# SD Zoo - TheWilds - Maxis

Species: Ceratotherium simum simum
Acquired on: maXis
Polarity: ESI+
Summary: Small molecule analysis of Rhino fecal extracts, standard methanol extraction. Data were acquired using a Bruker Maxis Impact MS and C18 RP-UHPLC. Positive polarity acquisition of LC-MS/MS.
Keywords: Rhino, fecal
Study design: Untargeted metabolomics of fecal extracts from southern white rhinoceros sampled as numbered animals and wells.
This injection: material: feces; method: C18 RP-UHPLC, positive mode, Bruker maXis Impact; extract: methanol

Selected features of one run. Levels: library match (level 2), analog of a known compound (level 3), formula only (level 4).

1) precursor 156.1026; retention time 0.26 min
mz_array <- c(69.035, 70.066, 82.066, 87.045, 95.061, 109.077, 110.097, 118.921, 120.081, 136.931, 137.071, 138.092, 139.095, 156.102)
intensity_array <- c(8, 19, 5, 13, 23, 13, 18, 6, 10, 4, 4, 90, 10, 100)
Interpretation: Likely formula C8H13NO2 ([M+H]+, ion C8H14NO2+).
Ranked candidates for C8H13NO2 [M+H]+: Laburninic acid, O=C(O)C1CCN2CCCC12 32% | not listed 68%
Peak assignments: 156.102 C8H14NO2+ (precursor) | 138.092 C8H12NO+ (loss of H2O) | 120.081 C8H10N+ (loss of 2 H2O) | 110.097 C7H12N+ (loss of CH2O2) | 87.045 C4H7O2+ (loss of C4H7N) | 82.066 C5H8N+ (loss of C3H6O2) | 70.066 C4H8N+ (loss of C4H6O2) | 69.035 C4H5O+ (loss of C4H9NO)

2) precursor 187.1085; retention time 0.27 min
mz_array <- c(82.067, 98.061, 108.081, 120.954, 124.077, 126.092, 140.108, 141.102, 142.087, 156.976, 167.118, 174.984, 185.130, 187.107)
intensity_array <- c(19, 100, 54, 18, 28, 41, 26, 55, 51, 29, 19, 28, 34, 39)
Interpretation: Composition C8H15N2O3+; not identified further.
Peak assignments: 187.107 C8H15N2O3+ (precursor) | 142.087 C7H12NO2+ (loss of CH3NO) | 141.102 C7H13N2O+ (loss of CH2O2) | 126.092 C7H12NO+ (loss of CH3NO2) | 124.077 C7H10NO+ (loss of CH5NO2) | 108.081 C7H10N+ (loss of CH5NO3) | 98.061 C5H8NO+ (loss of C3H7NO2) | 82.067 C5H8N+

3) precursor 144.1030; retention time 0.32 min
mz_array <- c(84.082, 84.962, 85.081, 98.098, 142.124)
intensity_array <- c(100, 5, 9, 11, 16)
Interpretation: Composition C7H14NO2+; not identified further.
Peak assignments: 98.098 C6H12N+ (loss of CH2O2) | 84.082 C5H10N+ (loss of C2H4O2)

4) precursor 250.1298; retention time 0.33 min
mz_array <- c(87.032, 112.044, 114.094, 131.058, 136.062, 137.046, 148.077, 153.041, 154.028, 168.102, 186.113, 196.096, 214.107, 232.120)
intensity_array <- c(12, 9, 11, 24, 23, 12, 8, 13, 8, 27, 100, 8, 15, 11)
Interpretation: Likely formula C10H19NO6 ([M+H]+, ion C10H20NO6+).
Peak assignments: 232.120 C10H18NO5+ (loss of H2O) | 214.107 C10H16NO4+ (loss of 2 H2O) | 186.113 C9H16NO3+ (loss of CH2O2 + H2O) | 168.102 C9H14NO2+ (loss of CH6O4) | 153.041 C4H9O6+ (loss of C6H11N) | 148.077 C9H10NO+ | 137.046 C4H9O5+ | 136.062 C4H10NO4+

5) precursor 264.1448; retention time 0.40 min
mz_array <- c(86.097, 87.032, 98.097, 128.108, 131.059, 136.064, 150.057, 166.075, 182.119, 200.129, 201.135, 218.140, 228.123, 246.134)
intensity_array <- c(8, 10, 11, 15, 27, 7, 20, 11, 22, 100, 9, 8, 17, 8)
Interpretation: Likely formula C11H21NO6 ([M+H]+, ion C11H22NO6+).
Ranked candidates for C11H21NO6 [M+H]+: CC(C)CC(NCC(=O)C(O)C(O)CO)C(=O)O 12% | CC(C)CC(NCC1(O)OCC(O)C1O)C(=O)O (in silico) 11% | not listed 77%
Peak assignments: 246.134 C11H20NO5+ (loss of H2O) | 228.123 C11H18NO4+ (loss of 2 H2O) | 218.140 C10H20NO4+ (loss of CH2O2) | 200.129 C10H18NO3+ (loss of CH2O2 + H2O) | 182.119 C10H16NO2+ (loss of CH6O4) | 150.057 C8H8NO2+ | 128.108 C7H14NO+ | 98.097 C6H12N+ | 86.097 C5H12N+

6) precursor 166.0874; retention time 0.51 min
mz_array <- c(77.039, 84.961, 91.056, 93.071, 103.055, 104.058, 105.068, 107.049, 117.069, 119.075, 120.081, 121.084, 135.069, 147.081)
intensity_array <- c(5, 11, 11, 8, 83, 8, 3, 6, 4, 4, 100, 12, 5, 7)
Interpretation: C9H11NO2, [M+H]+: Phenylalanine or an isomer (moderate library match). NC(Cc1ccccc1)C(=O)O.
Peak assignments: 120.081 C8H10N+ (loss of CH2O2) | 107.049 C7H7O+ (loss of C2H5NO) | 103.055 C8H7+ (loss of CH5NO2) | 93.071 C7H9+ (loss of C2H3NO2) | 91.056 C7H7+ (loss of C2H5NO2)

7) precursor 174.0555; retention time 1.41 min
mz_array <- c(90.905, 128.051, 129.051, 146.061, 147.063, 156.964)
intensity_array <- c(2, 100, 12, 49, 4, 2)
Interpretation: Composition C10H8NO2+; not identified further.
Ranked candidates for C10H9NO3 [M+H-H2O]+: (2-oxo-2,3-dihydro-1H-indol-3-yl)acetic acid, O=C(O)CC1C(O)=Nc2ccccc21 30% | not listed 70%
Peak assignments: 146.061 C9H8NO+ (loss of CO) | 128.051 C9H6N+ (loss of CH2O2)

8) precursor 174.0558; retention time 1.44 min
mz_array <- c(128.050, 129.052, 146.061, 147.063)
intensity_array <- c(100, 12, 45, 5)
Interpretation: Composition C10H8NO2+; not identified further.
Ranked candidates for C10H9NO3 [M+H-H2O]+: (2-oxo-2,3-dihydro-1H-indol-3-yl)acetic acid, O=C(O)CC1C(O)=Nc2ccccc21 30% | not listed 70%
Peak assignments: 146.061 C9H8NO+ (loss of CO) | 128.050 C9H6N+ (loss of CH2O2)
